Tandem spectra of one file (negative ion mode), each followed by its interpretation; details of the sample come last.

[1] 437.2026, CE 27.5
55.019;0.07
57.034;0.09 C3H5O-
59.014;0.41 C2H3O2-
71.014;1.00 C3H3O2-
73.029;0.31 C3H5O2-
83.014;0.14 C4H3O2-
85.030;0.45 C4H5O2-
89.024;0.22 C3H5O3-
95.014;0.08 C5H3O2-
97.030;0.04 C5H5O2-
99.009;0.14 C4H3O3-
101.024;0.63 C4H5O3-
113.025;0.37 C5H5O3-
125.024;0.05 C6H5O3-
143.035;0.04 C6H7O4-
143.108;0.07 C8H15O2-
159.030;0.08 C6H7O5-
161.046;0.53 C6H9O5-
305.160;0.90 C14H25O7- (loss of C5H8O4)
306.164;0.09
437.203;0.15 C19H33O11- precursor
Interpretation: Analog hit: 1-Octen-3-yl primeveroside | C=CC(CCCCC)OC1OC(COC2OCC(O)C(O)C2O)C(O)C(O)C1O | [M-H]- | delta +15.9949 | +O. Ion C19H33O11-, neutral C19H34O11. Probably an extra oxygen (hydroxylated or oxidized form); the site is not known.

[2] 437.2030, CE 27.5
55.019;0.06
57.035;0.08 C3H5O-
59.014;0.44 C2H3O2-
71.014;1.00 C3H3O2-
73.029;0.27 C3H5O2-
83.014;0.14 C4H3O2-
85.030;0.40 C4H5O2-
85.066;0.04
87.009;0.05 C3H3O3-
89.024;0.30 C3H5O3-
95.014;0.07 C5H3O2-
97.029;0.04 C5H5O2-
99.009;0.13 C4H3O3-
101.024;0.60 C4H5O3-
113.025;0.35 C5H5O3-
125.024;0.08 C6H5O3-
131.035;0.06 C5H7O4-
143.035;0.05 C6H7O4-
143.108;0.15 C8H15O2-
149.046;0.05 C5H9O5-
159.030;0.09 C6H7O5-
161.046;0.52 C6H9O5-
305.160;0.66 C14H25O7- (loss of C5H8O4)
306.164;0.07
437.204;0.12 C19H33O11- precursor
Interpretation: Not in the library, but it fragments like 1-Octen-3-yl primeveroside (C=CC(CCCCC)OC1OC(COC2OCC(O)C(O)C2O)C(O)C(O)C1O) offset by +15.9949 = +O. Formula C19H34O11, [M-H]-. Most simply an extra oxygen (hydroxylated or oxidized form), position undetermined.

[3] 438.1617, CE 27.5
59.014;0.80 C2H3O2-
61.988;1.00
135.045;0.22 C8H7O2-
136.048;0.05
161.024;0.12 C9H5O3-
179.035;0.11 C9H7O4-
180.038;0.04
Interpretation: Precursor ion composition C17H28NO12-; no structure assigned.

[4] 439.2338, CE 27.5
59.014;1.00 C2H3O2-
71.014;0.12 C3H3O2-
71.050;0.10 C4H7O-
72.993;0.09 C2HO3-
73.029;0.06 C3H5O2-
75.009;0.04 C2H3O3-
85.029;0.04 C4H5O2-
86.001;0.08
101.024;0.10 C4H5O3-
113.025;0.08 C5H5O3-
117.034;0.07 C8H5O-
119.050;0.12 C8H7O-
133.029;0.07 C8H5O2-
135.045;0.13 C8H7O2-
145.030;0.20 C9H5O2-
151.040;0.05 C8H7O3-
161.025;0.16 C9H5O3-
163.040;0.05 C9H7O3-
179.035;0.05 C9H7O4-
227.129;0.06 C12H19O4-
Interpretation: Best ion formula, uncertain: C23H35O8-.

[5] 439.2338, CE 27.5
59.014;1.00 C2H3O2-
71.014;0.05 C3H3O2-
72.993;0.18 C2HO3-
117.035;0.20 C8H5O-
119.050;0.10 C8H7O-
145.030;0.74 C9H5O2-
163.040;0.14 C9H7O3-
181.051;0.06 C9H9O4-
187.076;0.26 C12H11O2-
231.103;0.08 C14H15O3-
257.082;0.08
275.093;0.05
293.103;0.19 C15H17O6- (loss of C8H18O2)
Interpretation: Best ion formula, uncertain: C23H35O8-.

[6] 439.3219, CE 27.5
83.050;0.05 C5H7O-
161.024;0.05 C9H5O3-
321.222;0.03 C23H29O- (loss of C6H14O2)
357.259;0.15 C27H33- (loss of C2H10O3)
358.263;0.03
363.269;0.02
371.274;0.02
373.290;0.58 C28H37- (loss of CH6O3)
374.293;0.12
389.285;0.04 C28H37O- (loss of CH6O2)
391.301;0.17 C28H39O- (loss of CH4O2)
405.282;0.07 C28H37O2- (loss of CH6O)
407.296;0.09 C28H39O2- (loss of CH4O)
408.300;0.03
421.312;0.12 C29H41O2- (loss of H2O)
423.292;0.05 C28H39O3- (loss of CH4)
439.322;1.00 C29H43O3- precursor
Interpretation: The ion is C29H43O3-.

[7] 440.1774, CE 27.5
59.014;0.38 C2H3O2-
61.988;1.00
71.050;0.11 C4H7O-
143.108;0.12 C8H15O2-
145.030;0.08 C9H5O2-
167.144;0.15 C11H19O-
185.118;0.09 C10H17O3-
211.134;0.18 C12H19O3-
229.144;0.28 C12H21O4-
272.187;0.10 C14H26NO4- (loss of C3H4O8)
326.236;0.05
Interpretation: Precursor ion composition C17H30NO12-; no structure assigned.

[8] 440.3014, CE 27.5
57.034;0.14 C3H5O-
59.014;0.38 C2H3O2-
61.988;0.20
71.014;0.05 C3H3O2-
71.050;0.50 C4H7O-
73.030;0.04 C3H5O2-
101.025;0.04 C4H5O3-
113.061;0.04 C6H9O2-
143.108;0.47 C8H15O2-
145.030;0.08 C9H5O2-
167.144;0.55 C11H19O-
185.118;0.35 C10H17O3-
211.134;0.71 C12H19O3-
212.137;0.05
229.144;1.00 C12H21O4-
230.148;0.07
254.176;0.06 C14H24NO3- (loss of C10H18O3)
272.186;0.39 C14H26NO4- (loss of C10H16O2)
273.190;0.05
281.212;0.09 C17H29O3- (loss of C7H13NO3)
325.202;0.10
326.234;0.20 C18H32NO4- (loss of C6H10O2)
440.301;0.63 C24H42NO6- precursor
Interpretation: The ion is C24H42NO6-.

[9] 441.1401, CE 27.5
59.014;0.10 C2H3O2-
71.014;1.00 C3H3O2-
72.993;0.13 C2HO3-
73.029;0.05 C3H5O2-
75.009;0.09 C2H3O3-
85.030;0.08 C4H5O2-
89.024;0.06 C3H5O3-
101.024;0.08 C4H5O3-
113.024;0.08 C5H5O3-
115.004;0.13 C4H3O4-
147.045;0.16 C9H7O2-
148.053;0.36 C9H8O2-•
161.046;0.26 C6H9O5-
161.061;0.17 C10H9O2-
163.076;0.24 C10H11O2-
189.056;0.05 C11H9O3-
441.139;0.22 C20H25O11- precursor
Interpretation: C20H25O11-; most likely C20H26O11 as [M-H]-. No structure assigned.
Candidates for C20H26O11 [M-H]-, with the chance of each: 21% C=CCc1ccc(OC2OC(COC(=O)C(O)CC(=O)O)C(O)C(O)C2O)c(OC)c1 (in silico); 79% not listed

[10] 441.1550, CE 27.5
59.014;0.04 C2H3O2-
133.030;0.32 C8H5O2-
161.024;1.00 C9H5O3-
162.028;0.06
Interpretation: C24H25O8-; most likely C24H26O8 as [M-H]-. No structure assigned.

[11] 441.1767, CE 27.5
57.035;0.04 C3H5O-
59.014;0.53 C2H3O2-
61.988;0.07
71.014;0.31 C3H3O2-
72.993;0.06 C2HO3-
73.030;0.04 C3H5O2-
85.029;0.08 C4H5O2-
89.025;0.33 C3H5O3-
101.025;0.19 C4H5O3-
108.022;0.08 C6H4O2-•
109.030;0.08 C6H5O2-
113.025;0.09 C5H5O3-
119.035;0.14 C4H7O4-
121.066;0.05 C8H9O-
135.045;0.16 C8H7O2-
145.030;0.04 C9H5O2-
151.077;0.24 C9H11O2-
153.020;0.05 C7H5O4-
161.025;0.08 C9H5O3-
161.046;0.04 C6H9O5-
167.071;0.05 C9H11O3-
179.036;0.05 C9H7O4-
179.057;0.11 C6H11O6-
179.072;0.05 C10H11O3-
184.090;0.09 C13H12O-•
187.114;0.04 C13H15O-
189.129;0.08 C13H17O-
199.113;0.07 C14H15O-
201.092;0.07 C13H13O2-
205.051;0.04 C11H9O4-
215.108;0.04 C14H15O2-
217.123;0.55 C14H17O2-
235.135;0.12 C14H19O3-
261.114;0.05 C15H17O4- (loss of C6H12O6)
295.104;0.04 C11H19O9- (loss of C10H10O)
441.179;1.00 C21H29O10- precursor
Interpretation: The ion is C21H29O10-.

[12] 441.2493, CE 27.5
59.014;1.00 C2H3O2-
71.014;0.07 C3H3O2-
89.025;0.05 C3H5O3-
101.024;0.05 C4H5O3-
Interpretation: The ion is C23H37O8-.

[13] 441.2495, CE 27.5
59.014;1.00 C2H3O2-
71.014;0.11 C3H3O2-
73.029;0.07 C3H5O2-
89.024;0.06 C3H5O3-
101.024;0.08 C4H5O3-
113.024;0.05 C5H5O3-
Interpretation: The ion is C23H37O8-.

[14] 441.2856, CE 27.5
59.014;1.00 C2H3O2-
79.957;0.11
96.960;0.86
195.861;0.04
Interpretation: The ion is C24H41O7-.

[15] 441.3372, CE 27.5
57.034;0.01 C3H5O-
69.035;0.01 C4H5O-
71.050;0.02 C4H7O-
85.066;0.01 C5H9O-
96.960;0.04
97.066;0.02 C6H9O-
111.081;0.02 C7H11O-
163.112;0.01 C11H15O-
189.129;0.07 C13H17O-
190.132;0.01
191.144;0.13 C13H19O-
192.148;0.01
273.187;0.02 C18H25O2- (loss of C11H20O)
289.217;0.01
337.217;0.01
367.263;0.01
375.268;0.01
405.317;0.01 C29H41O- (loss of 2 H2O)
407.295;0.01
421.312;0.04
422.315;0.01
423.327;0.13 C29H43O2- (loss of H2O)
424.331;0.03
439.322;0.02
441.337;1.00 C29H45O3- precursor
Interpretation: C29H45O3-; most likely C29H46O3 as [M-H]-. No structure assigned.

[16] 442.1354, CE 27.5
57.035;0.06 C3H5O-
59.014;0.07 C2H3O2-
71.014;0.07 C3H3O2-
85.029;0.06 C4H5O2-
93.035;0.22 C6H5O-
95.014;0.04 C5H3O2-
99.009;0.03 C4H3O3-
99.045;0.04 C5H7O2-
100.077;0.03 C5H10NO-
101.025;0.06 C4H5O3-
102.056;0.06 C4H8NO2-
108.022;0.60 C6H4O2-•
109.030;0.47 C6H5O2-
113.024;0.04 C5H5O3-
123.009;0.03
125.025;0.03 C6H5O3-
126.056;0.03 C6H8NO2-
137.024;0.35 C7H5O3-
144.067;0.11 C6H10NO3-
152.012;0.67 C7H4O4-•
153.019;0.22 C7H5O4-
163.040;0.04 C9H7O3-
315.072;0.06 C13H15O9- (loss of C6H9NO2)
442.135;1.00 C19H24NO11- precursor
Interpretation: Best ion formula, uncertain: C19H24NO11-.

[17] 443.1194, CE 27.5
57.035;0.17 C3H5O-
59.014;0.24 C2H3O2-
71.014;0.05 C3H3O2-
93.035;0.63 C6H5O-
99.009;0.05 C4H3O3-
99.045;0.12 C5H7O2-
101.025;0.07 C4H5O3-
119.050;0.10 C8H7O-
125.024;0.10 C6H5O3-
137.025;1.00 C7H5O3-
138.028;0.05
163.040;0.13 C9H7O3-
Interpretation: C19H23O12-; most likely C19H24O12 as [M-H]-. No structure assigned. Class: Saccharolipids.
Candidates for C19H24O12 [M-H]-, with the chance of each: 13% CC(O)(CC(=O)O)CC(=O)OCC1OC(Oc2ccc(C(=O)O)cc2)C(O)C(O)C1O (in silico); 87% not listed

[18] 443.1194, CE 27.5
57.035;0.18 C3H5O-
59.014;0.18 C2H3O2-
71.014;0.04 C3H3O2-
93.035;0.60 C6H5O-
99.045;0.12 C5H7O2-
101.025;0.07 C4H5O3-
119.050;0.05 C8H7O-
125.024;0.11 C6H5O3-
137.024;1.00 C7H5O3-
138.028;0.05
163.040;0.08 C9H7O3-
Interpretation: C19H23O12-; most likely C19H24O12 as [M-H]-. No structure assigned. Class: Saccharolipids.
Candidates for C19H24O12 [M-H]-, with the chance of each: 13% CC(O)(CC(=O)O)CC(=O)OCC1OC(Oc2ccc(C(=O)O)cc2)C(O)C(O)C1O (in silico); 87% not listed

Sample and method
Source given for the study: Perilla frutescens
Mass spectrometer: Q Exactive
Dataset: Reference metabolome of Perilla frutescens, several tissues, redundant spectra removed
